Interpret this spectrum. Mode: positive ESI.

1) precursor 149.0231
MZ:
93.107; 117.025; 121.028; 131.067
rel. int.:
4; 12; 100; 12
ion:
-; -; C7H5O2+ (CO lost); -
Interpretation: Ion formula C8H5O3+; adduct and structure open. RT = 0.5 min

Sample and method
Sample origin: Homo sapiens
Mass spectrometer: LTQ Orbitrap Velos (Thermo Scientific)
Sample: material: maternal plasma
Data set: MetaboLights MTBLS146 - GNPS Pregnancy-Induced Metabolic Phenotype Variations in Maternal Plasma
Keywords: Homo sapiens
